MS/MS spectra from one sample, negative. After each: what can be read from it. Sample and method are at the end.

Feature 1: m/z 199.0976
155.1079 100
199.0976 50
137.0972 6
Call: C10H15O4-; most likely C10H16O4 as [M-H]-. No structure assigned. Estimated probability 1.00.
Peaks: 199.0976: C10H15O4- precursor; 155.1079: C9H15O2-; 137.0972: C9H13O-
Structure candidates for C10H16O4 [M-H]-, most likely first: 0.11 2,7-dimethyloct-4-enedioic acid, CC(CC=CCC(C)C(=O)O)C(=O)O; 0.07 2,6R-Dimethyl-2E-octen-1,8-dioic acid, CC(=CCCC(C)CC(=O)O)C(=O)O; 0.82 other

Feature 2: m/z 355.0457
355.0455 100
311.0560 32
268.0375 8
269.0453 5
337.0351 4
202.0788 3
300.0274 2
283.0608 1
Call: C18H11O8-; most likely C18H12O8 as [M-H]-. No structure assigned. Estimated probability 0.99.
Peaks: 355.0455: C18H11O8- precursor; 311.0560: C17H11O6-; 269.0453: C15H9O5-; 268.0375: C15H8O5-•

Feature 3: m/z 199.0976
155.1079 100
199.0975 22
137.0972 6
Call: C10H15O4-; most likely C10H16O4 as [M-H]-. No structure assigned. Estimated probability 1.00.
Peaks: 199.0975: C10H15O4- precursor; 155.1079: C9H15O2-; 137.0972: C9H13O-
Structure candidates for C10H16O4 [M-H]-, most likely first: 0.11 2,7-dimethyloct-4-enedioic acid, CC(CC=CCC(C)C(=O)O)C(=O)O; 0.07 2,6R-Dimethyl-2E-octen-1,8-dioic acid, CC(=CCCC(C)CC(=O)O)C(=O)O; 0.82 other

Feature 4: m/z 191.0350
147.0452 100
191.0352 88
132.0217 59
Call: C10H7O4-; most likely C10H8O4 as [M-H]-. No structure assigned. Estimated probability 0.99.
Peaks: 191.0352: C10H7O4- precursor; 147.0452: C9H7O2-

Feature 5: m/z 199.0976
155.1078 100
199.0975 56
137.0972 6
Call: C10H15O4-; most likely C10H16O4 as [M-H]-. No structure assigned. Estimated probability 1.00.
Peaks: 199.0975: C10H15O4- precursor; 155.1078: C9H15O2-; 137.0972: C9H13O-
Structure candidates for C10H16O4 [M-H]-, most likely first: 0.11 2,7-dimethyloct-4-enedioic acid, CC(CC=CCC(C)C(=O)O)C(=O)O; 0.07 2,6R-Dimethyl-2E-octen-1,8-dioic acid, CC(=CCCC(C)CC(=O)O)C(=O)O; 0.82 other

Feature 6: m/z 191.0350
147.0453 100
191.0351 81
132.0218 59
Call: C10H7O4-; most likely C10H8O4 as [M-H]-. No structure assigned. Estimated probability 0.99.
Peaks: 191.0351: C10H7O4- precursor; 147.0453: C9H7O2-

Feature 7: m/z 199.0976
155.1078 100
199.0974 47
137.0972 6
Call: C10H15O4-; most likely C10H16O4 as [M-H]-. No structure assigned. Estimated probability 1.00.
Peaks: 199.0974: C10H15O4- precursor; 155.1078: C9H15O2-; 137.0972: C9H13O-
Structure candidates for C10H16O4 [M-H]-, most likely first: 0.11 2,7-dimethyloct-4-enedioic acid, CC(CC=CCC(C)C(=O)O)C(=O)O; 0.07 2,6R-Dimethyl-2E-octen-1,8-dioic acid, CC(=CCCC(C)CC(=O)O)C(=O)O; 0.82 other

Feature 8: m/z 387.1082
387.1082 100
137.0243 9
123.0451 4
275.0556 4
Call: Ion formula C20H19O8-; adduct and structure open. Estimated probability 0.98.
Peaks: 387.1082: C20H19O8- precursor; 275.0556: C14H11O6-; 137.0243: C7H5O3-; 123.0451: C7H7O2-

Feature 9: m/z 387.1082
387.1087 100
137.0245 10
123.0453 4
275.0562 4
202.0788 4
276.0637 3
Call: Ion formula C20H19O8-; adduct and structure open. Estimated probability 0.98.
Peaks: 387.1087: C20H19O8- precursor; 276.0637: C14H12O6-•; 275.0562: C14H11O6-; 137.0245: C7H5O3-; 123.0453: C7H7O2-

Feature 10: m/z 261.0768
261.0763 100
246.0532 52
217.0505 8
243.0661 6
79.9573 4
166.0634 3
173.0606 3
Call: C14H13O5-; most likely C14H14O5 as [M-H]-. No structure assigned. Estimated probability 0.97.
Peaks: 261.0763: C14H13O5- precursor; 246.0532: C13H10O5-•; 243.0661: C14H11O4-; 217.0505: C12H9O4-; 173.0606: C11H9O2-

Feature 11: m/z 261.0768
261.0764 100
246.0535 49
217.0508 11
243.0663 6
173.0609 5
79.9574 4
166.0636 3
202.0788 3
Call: C14H13O5-; most likely C14H14O5 as [M-H]-. No structure assigned. Estimated probability 0.98.
Peaks: 261.0764: C14H13O5- precursor; 246.0535: C13H10O5-•; 243.0663: C14H11O4-; 217.0508: C12H9O4-; 173.0609: C11H9O2-

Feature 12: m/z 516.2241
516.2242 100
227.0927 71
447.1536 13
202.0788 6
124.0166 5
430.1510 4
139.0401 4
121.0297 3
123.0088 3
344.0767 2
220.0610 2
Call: Formula C27H35NO9 ([M-H]-), rings plus double bonds: 11. No structure assigned.
Peaks: 516.2242: C27H34NO9- precursor; 447.1536: C22H25NO9-•; 430.1510: C22H24NO8-; 227.0927: C11H15O5-; 139.0401: C7H7O3-; 121.0297: C7H5O2-

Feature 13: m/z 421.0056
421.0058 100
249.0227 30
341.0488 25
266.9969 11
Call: C18H13O8S2-; most likely C18H14O8S2 as [M-H]-. No structure assigned. Likely class: Benzene and substituted derivatives. Estimated probability 0.97.
Peaks: 421.0058: C18H13O8S2- precursor; 341.0488: C18H13O5S-; 266.9969: C11H7O6S-; 249.0227: C12H9O4S-
Structure candidates for C18H14O8S2 [M-H]-, most likely first: 0.11 4-[4-(4-sulfophenoxy)phenoxy]benzenesulfonic acid, O=S(=O)(O)c1ccc(Oc2ccc(Oc3ccc(S(=O)(=O)O)cc3)cc2)cc1; 0.04 O=S(=O)(O)c1cc(Oc2ccc(S(=O)(=O)c3ccc(O)cc3)cc2)ccc1O (in silico); 0.85 other

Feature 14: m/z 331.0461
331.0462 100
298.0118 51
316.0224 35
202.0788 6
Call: C16H11O8-; most likely C16H12O8 as [M-H]-. No structure assigned. Estimated probability 0.92.
Peaks: 331.0462: C16H11O8- precursor; 316.0224: C15H8O8-•
Structure candidates for C16H12O8 [M-H]-, most likely first: 0.06 Mearnsetin, COc1c(O)cc(-c2oc3cc(O)cc(O)c3c(=O)c2O)cc1O; 0.04 Gossypetin 3-methyl ether, COc1c(-c2ccc(O)c(O)c2)oc2c(O)c(O)cc(O)c2c1=O; 0.03 COc1c(-c2ccc(O)c(O)c2)oc2cc(OO)cc(O)c2c1=O; 0.87 other

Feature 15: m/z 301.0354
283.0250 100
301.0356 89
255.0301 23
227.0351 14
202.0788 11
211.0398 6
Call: Ion formula C15H9O7-; adduct and structure open. Estimated probability 1.00.
Peaks: 301.0356: C15H9O7- precursor; 227.0351: C13H7O4-; 211.0398: C13H7O3-

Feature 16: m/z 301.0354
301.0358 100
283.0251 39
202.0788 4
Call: Ion formula C15H9O7-; adduct and structure open. Estimated probability 0.99.

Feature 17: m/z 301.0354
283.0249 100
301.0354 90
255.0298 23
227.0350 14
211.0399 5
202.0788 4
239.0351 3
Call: Ion formula C15H9O7-; adduct and structure open. Estimated probability 1.00.
Peaks: 301.0354: C15H9O7- precursor; 227.0350: C13H7O4-; 211.0399: C13H7O3-

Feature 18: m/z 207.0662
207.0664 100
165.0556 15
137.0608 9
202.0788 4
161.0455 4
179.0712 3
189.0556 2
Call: C11H11O4-; most likely C11H12O4 as [M-H]-. No structure assigned. Estimated probability 1.00.
Peaks: 207.0664: C11H11O4- precursor; 189.0556: C11H9O3-; 179.0712: C10H11O3-; 165.0556: C9H9O3-; 137.0608: C8H9O2-
Structure candidates for C11H12O4 [M-H]-, most likely first: 0.34 2,4-dihydroxy-3-methyl-6-(2-oxopropyl)benzaldehyde, CC(=O)Cc1cc(O)c(C)c(O)c1C=O; 0.04 2,4-dihydroxy-3-methyl-5-(2-oxopropyl)benzaldehyde, CC(=O)Cc1cc(C=O)c(O)c(C)c1O; 0.62 other
